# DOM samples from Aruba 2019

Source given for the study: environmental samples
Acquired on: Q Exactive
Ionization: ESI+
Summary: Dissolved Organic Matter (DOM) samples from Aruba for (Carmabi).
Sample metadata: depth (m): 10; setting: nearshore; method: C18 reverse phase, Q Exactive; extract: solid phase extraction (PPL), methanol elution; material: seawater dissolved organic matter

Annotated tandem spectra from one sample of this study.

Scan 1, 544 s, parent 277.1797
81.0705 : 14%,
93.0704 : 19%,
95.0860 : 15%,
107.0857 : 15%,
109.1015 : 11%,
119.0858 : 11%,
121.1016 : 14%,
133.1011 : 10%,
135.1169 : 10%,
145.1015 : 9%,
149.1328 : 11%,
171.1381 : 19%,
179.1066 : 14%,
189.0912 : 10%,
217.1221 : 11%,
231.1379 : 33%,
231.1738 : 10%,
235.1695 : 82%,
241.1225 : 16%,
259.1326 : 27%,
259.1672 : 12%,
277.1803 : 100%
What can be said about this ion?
Fragment formulas: 235.1695 C15H23O2+, 231.1379 C15H19O2+. Ion formula C17H25O3+; adduct and structure open. Estimated probability 0.99.

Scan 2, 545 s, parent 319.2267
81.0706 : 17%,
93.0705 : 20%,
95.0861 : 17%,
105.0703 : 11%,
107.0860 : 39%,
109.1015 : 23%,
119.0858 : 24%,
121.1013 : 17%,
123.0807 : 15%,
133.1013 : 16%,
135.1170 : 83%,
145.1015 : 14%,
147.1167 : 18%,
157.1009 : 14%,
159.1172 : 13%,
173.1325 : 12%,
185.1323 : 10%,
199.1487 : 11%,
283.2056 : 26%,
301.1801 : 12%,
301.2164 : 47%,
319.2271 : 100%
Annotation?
Main product ions: 301.2164 C20H29O2+, 135.1170 C10H15+, 107.0860 C8H11+. Ion formula C20H31O3+; adduct and structure open. Estimated probability 1.00.

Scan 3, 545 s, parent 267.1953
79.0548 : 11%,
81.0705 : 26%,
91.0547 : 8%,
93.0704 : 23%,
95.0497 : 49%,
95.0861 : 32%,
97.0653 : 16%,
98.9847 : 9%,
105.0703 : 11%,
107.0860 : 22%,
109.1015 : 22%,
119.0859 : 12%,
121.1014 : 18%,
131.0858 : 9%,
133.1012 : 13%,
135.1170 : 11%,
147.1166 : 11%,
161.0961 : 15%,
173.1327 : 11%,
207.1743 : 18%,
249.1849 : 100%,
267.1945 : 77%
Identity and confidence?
Fragment formulas: 249.1849 C16H25O2+, 95.0861 C7H11+, 95.0497 C6H7O+, 81.0705 C6H9+. Ion formula C16H27O3+; adduct and structure open. Estimated probability 1.00.

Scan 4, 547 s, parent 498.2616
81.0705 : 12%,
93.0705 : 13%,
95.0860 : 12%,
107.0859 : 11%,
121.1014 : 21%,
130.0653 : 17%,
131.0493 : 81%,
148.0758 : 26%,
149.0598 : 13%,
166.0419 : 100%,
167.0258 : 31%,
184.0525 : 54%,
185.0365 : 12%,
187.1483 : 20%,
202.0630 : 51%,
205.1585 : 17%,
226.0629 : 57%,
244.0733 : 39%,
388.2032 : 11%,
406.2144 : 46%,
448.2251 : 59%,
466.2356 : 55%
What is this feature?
Fragment formulas: 466.2356 C24H37NO6P+, 448.2251 C24H35NO5P+, 406.2144 C22H33NO4P+, 226.0629 C10H13NO3P+, 202.0630 C8H13NO3P+, 131.0493 C9H7O+. Formula C25H40NO7P ([M+H]+), rings plus double bonds: 7. No structure assigned.

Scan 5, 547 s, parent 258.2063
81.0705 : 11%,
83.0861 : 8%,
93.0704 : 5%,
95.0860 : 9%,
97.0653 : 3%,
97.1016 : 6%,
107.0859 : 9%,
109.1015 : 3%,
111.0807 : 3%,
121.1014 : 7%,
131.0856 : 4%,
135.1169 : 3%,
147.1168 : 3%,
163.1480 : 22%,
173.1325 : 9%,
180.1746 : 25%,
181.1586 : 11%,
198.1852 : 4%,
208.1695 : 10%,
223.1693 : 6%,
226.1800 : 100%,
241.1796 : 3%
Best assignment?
Fragments: 226.1800 C13H24NO2+, 208.1695 C13H22NO+, 181.1586 C12H21O+, 180.1746 C12H22N+, 163.1480 C12H19+, 81.0705 C6H9+. Ion formula C14H28NO3+; adduct and structure open. Likely class: Fatty Acyls. Estimated probability 1.00.

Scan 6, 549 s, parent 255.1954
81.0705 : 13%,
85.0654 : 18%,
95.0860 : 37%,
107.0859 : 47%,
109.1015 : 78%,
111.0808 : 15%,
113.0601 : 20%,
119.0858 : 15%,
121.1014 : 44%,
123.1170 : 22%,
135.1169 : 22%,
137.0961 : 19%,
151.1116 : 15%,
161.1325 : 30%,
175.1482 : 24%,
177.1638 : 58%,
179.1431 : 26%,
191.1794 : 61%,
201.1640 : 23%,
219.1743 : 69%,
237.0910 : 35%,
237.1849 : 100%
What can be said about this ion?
Main product ions: 237.1849 C15H25O2+, 219.1743 C15H23O+, 109.1015 C8H13+. Ion formula C15H27O3+; adduct and structure open. Estimated probability 1.00.

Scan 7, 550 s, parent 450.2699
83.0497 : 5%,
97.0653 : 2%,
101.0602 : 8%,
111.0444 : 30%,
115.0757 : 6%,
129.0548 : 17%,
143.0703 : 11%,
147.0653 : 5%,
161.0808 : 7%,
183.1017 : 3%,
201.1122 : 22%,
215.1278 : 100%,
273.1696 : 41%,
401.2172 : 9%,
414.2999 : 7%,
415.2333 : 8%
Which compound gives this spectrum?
Assigned ions: 273.1696 C14H25O5+, 215.1278 C11H19O4+, 201.1122 C10H17O4+, 143.0703 C7H11O3+, 129.0548 C6H9O3+, 111.0444 C6H7O2+. Likely formula C21H36O9 ([M+NH4]+, ion C21H40NO9+). Estimated probability 0.99.

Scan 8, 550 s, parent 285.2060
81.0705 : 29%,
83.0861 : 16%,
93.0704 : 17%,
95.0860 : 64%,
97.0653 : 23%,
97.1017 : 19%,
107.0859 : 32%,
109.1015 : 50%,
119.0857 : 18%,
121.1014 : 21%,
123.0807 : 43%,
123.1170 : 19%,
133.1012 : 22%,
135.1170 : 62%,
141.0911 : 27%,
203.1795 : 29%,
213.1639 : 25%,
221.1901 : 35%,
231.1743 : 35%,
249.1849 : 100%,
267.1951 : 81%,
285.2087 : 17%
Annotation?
Ion formula C16H29O4+; adduct and structure open. Estimated probability 1.00.

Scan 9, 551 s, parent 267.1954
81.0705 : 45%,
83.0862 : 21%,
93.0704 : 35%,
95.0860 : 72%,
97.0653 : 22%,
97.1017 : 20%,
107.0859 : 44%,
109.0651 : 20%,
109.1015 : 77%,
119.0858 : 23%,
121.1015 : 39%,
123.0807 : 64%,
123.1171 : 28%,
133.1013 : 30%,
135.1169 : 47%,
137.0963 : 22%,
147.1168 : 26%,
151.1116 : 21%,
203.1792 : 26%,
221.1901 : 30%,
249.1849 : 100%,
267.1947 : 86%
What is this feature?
Main product ions: 249.1849 C16H25O2+, 109.1015 C8H13+, 95.0860 C7H11+. Ion formula C16H27O3+; adduct and structure open. Estimated probability 1.00.

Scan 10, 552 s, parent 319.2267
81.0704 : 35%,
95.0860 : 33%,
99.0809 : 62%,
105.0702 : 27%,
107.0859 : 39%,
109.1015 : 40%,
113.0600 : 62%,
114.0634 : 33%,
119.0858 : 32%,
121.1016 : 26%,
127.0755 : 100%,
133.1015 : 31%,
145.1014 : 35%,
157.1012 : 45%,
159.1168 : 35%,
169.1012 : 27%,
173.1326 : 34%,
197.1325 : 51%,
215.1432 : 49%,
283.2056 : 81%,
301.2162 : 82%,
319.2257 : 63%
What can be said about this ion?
Fragment formulas: 301.2162 C20H29O2+, 283.2056 C20H27O+, 127.0755 C7H11O2+, 99.0809 C6H11O+. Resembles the [M+H]+ spectrum of androstanedione (CC12CCC3C(CCC4CC(=O)CCC43C)C1CCC2=O, m/z 289.2162); the precursor differs by +CH2O. 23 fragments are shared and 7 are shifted. So [M+H]+ of C20H30O3. The formula is firmer than the structure.

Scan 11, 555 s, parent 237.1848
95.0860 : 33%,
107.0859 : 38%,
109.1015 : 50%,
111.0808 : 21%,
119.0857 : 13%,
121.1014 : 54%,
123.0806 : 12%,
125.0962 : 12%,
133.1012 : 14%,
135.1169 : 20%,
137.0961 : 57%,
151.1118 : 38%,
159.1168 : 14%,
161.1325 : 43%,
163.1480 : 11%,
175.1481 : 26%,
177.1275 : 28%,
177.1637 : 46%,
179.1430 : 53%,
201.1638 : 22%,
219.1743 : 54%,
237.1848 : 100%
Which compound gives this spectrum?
Assigned ions: 219.1743 C15H23O+, 179.1430 C12H19O+, 177.1637 C13H21+, 137.0961 C9H13O+, 121.1014 C9H13+, 109.1015 C8H13+. Ion formula C15H25O2+; adduct and structure open. Likely class: Prenol lipids. Estimated probability 1.00.

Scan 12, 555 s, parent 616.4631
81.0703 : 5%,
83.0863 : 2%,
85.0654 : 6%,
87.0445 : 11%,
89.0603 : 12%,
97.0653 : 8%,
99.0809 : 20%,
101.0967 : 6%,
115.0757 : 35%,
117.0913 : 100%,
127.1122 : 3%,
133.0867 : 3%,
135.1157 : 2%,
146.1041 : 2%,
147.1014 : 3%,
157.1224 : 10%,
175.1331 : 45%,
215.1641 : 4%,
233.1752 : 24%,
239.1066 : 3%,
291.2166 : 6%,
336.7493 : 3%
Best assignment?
Main product ions: 175.1331 C9H19O3+, 117.0913 C6H13O2+. [M+NH4]+ of C30H62O11: PPG (10), CC(O)COC(C)COC(C)COC(C)COC(C)COC(C)COC(C)COC(C)COC(C)COC(C)CO, or an isomer much like it. Likely class: Organooxygen compounds. Estimated probability 0.93.
Possible structures for C30H62O11 [M+NH4]+ (probability): PPG (10), CC(O)COC(C)COC(C)COC(C)COC(C)COC(C)COC(C)COC(C)COC(C)COC(C)CO (0.47) | CC(O)COC(C)COC(C)COC(C)COC(C)COCC(C)OCC(C)OCC(C)OCC(C)OCC(C)O (0.10) | other (0.43)

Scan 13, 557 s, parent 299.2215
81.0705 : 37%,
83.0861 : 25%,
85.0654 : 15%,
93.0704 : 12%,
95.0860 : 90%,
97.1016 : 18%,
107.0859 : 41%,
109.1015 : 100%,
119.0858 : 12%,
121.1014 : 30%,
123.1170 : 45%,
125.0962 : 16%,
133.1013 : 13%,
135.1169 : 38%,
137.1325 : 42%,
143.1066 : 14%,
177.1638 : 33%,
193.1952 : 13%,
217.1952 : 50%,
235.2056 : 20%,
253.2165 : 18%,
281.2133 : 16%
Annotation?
Fragment formulas: 109.1015 C8H13+, 95.0860 C7H11+. Likely formula C17H30O4 ([M+H]+, ion C17H31O4+). Estimated probability 0.85.

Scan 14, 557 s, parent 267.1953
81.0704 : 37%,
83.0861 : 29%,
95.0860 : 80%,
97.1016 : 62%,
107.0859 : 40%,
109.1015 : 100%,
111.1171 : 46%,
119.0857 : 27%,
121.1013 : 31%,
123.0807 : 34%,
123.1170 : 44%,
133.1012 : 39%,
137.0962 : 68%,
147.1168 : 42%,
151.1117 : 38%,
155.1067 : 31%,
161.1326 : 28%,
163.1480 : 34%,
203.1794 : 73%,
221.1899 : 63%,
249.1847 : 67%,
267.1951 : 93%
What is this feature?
Assigned ions: 203.1794 C15H23+, 109.1015 C8H13+, 95.0860 C7H11+. Ion formula C16H27O3+; adduct and structure open. Estimated probability 0.97.

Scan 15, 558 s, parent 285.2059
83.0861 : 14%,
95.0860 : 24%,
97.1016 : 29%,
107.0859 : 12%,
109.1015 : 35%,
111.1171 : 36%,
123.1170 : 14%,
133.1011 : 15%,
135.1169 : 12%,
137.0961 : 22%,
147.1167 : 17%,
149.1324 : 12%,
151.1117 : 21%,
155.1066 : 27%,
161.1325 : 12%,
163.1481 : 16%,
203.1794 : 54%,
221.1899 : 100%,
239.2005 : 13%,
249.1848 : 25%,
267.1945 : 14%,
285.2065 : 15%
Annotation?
Fragments: 221.1899 C15H25O+, 203.1794 C15H23+, 155.1066 C9H15O2+, 111.1171 C8H15+, 109.1015 C8H13+, 97.1016 C7H13+. Ion formula C16H29O4+; adduct and structure open. Estimated probability 0.99.

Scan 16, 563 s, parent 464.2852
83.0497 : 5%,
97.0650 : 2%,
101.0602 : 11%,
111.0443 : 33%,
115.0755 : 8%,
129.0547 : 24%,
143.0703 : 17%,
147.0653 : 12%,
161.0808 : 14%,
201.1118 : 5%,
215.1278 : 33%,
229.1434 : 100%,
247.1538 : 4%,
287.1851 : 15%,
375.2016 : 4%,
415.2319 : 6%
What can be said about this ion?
Main product ions: 229.1434 C12H21O4+, 215.1278 C11H19O4+, 111.0443 C6H7O2+. Likely formula C22H38O9 ([M+NH4]+, ion C22H42NO9+). Estimated probability 0.98.

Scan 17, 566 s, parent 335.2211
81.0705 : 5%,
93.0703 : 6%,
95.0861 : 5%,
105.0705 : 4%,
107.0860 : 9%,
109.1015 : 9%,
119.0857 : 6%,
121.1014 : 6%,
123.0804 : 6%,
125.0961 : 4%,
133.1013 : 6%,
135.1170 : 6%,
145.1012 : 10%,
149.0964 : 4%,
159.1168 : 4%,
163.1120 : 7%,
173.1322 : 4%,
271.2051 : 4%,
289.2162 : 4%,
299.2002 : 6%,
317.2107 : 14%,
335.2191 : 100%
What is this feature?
Assigned ions: 317.2107 C20H29O3+, 145.1012 C11H13+, 109.1015 C8H13+, 107.0860 C8H11+. Level 3: related to the [M+H]+ ion of 3,8,12,16-tetramethyl-7,18-dioxatricyclo[13.3.0.06,8]octadeca-2,11,15-trien-17-one, CC1=CCCC2(C)OC2CCC(C)=CC2OC(=O)C(C)=C2CC1, with +H2O (+18.0106 Da). (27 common, 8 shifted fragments) Ion formula C20H31O4+. Most simply water added: a hydrated form, or a less dehydrated ion of the same compound, position undetermined. The scaffold is a hypothesis.

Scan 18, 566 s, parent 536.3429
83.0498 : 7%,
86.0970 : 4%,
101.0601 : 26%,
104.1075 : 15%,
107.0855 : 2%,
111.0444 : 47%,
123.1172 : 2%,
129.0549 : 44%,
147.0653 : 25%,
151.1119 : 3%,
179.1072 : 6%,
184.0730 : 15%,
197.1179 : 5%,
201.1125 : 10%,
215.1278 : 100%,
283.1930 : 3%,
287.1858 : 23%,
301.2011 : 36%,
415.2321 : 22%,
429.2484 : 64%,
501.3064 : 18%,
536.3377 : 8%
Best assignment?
Likely formula C26H46O10 ([M+NH4]+, ion C26H50NO10+). Estimated probability 0.96.

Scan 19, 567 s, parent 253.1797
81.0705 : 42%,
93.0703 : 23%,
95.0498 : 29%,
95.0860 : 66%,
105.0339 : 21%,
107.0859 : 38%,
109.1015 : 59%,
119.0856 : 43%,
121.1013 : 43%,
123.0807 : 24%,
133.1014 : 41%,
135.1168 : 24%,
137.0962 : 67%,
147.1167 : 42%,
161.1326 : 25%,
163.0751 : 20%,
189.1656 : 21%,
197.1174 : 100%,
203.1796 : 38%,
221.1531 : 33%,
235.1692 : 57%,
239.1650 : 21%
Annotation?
Main product ions: 197.1174 C11H17O3+, 137.0962 C9H13O+, 109.1015 C8H13+, 95.0860 C7H11+. Ion formula C15H25O3+; adduct and structure open. Estimated probability 1.00.

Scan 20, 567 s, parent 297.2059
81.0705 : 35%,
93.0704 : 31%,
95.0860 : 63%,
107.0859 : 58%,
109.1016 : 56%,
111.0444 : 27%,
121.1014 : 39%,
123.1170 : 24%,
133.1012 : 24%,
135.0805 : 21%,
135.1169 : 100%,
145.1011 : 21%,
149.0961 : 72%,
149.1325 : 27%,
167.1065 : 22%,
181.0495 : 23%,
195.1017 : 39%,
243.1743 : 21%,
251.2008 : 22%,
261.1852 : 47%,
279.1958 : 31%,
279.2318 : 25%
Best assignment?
Fragment formulas: 149.0961 C10H13O+, 135.1169 C10H15+, 95.0860 C7H11+. Ion formula C17H29O4+; adduct and structure open. Estimated probability 0.99.
